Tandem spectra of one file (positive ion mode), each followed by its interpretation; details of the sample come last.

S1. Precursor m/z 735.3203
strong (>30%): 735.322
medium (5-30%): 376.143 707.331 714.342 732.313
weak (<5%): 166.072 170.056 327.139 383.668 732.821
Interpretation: Likely formula C37H44N8O7 ([M+Na]+, ion C37H44N8NaO7+). Another ion of the same compound would help confirm this. Confidence 0.93. Retention time: 3.9 min.
Peaks:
  166.072 = C6H8N5O+
  170.056 = C6H8N3O3+
  376.143 = C25H18N3O+
  735.322 = C37H44N8NaO7+ precursor

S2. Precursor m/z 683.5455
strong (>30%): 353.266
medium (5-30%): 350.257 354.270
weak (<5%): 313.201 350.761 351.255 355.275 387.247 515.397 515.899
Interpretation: Ion formula C38H76NaO8+; adduct and structure open. Confidence 0.99. Retention time: 9.4 min.

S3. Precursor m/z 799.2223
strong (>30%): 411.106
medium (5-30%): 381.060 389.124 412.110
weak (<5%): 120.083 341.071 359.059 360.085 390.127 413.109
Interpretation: Ion formula C40H40NaO16+; adduct and structure open. Class: Flavonoids. Confidence 0.98. Retention time: 6.0 min.
Peaks:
  381.060 = C20H13O8+
  389.124 = C20H21O8+

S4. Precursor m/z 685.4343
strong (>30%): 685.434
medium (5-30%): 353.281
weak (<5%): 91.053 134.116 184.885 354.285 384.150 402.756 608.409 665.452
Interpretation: Ion formula C42H63NaO4P+; adduct and structure open. Another ion of the same compound would help confirm this. Confidence 0.97. Retention time: 11.1 min.
Peaks:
  91.053 = C7H7+
  685.434 = C42H63NaO4P+ precursor

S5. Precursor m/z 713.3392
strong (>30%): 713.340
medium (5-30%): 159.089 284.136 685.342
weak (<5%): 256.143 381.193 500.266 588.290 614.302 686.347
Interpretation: Likely formula C37H44N8O7 ([M+H]+, ion C37H45N8O7+). Confidence 0.95. Retention time: 3.9 min.
Peaks:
  256.143 = C15H18N3O+
  588.290 = C31H38N7O5+
  685.342 = C36H45N8O6+
  713.340 = C37H45N8O7+ precursor
Chance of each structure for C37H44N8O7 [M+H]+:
  CC1NC(=O)CNC(=O)CNC(=O)C(Cc2ccccc2)NC(=O)C(Cc2c[nH]c3ccccc23)NC(=O)C2CCCN2C(=O)C2CCCN2C1=O (in silico) 21%
  something else 79%

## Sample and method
Sample origin: Citrus sinensis
Acquired on: maXis 4G
Study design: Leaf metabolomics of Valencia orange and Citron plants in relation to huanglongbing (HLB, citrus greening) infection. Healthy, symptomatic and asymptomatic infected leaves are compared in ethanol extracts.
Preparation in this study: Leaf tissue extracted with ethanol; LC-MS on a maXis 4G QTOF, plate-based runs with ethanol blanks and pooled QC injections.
Material: leaf
Strain: Valencia orange
Extract: ethanol
Study: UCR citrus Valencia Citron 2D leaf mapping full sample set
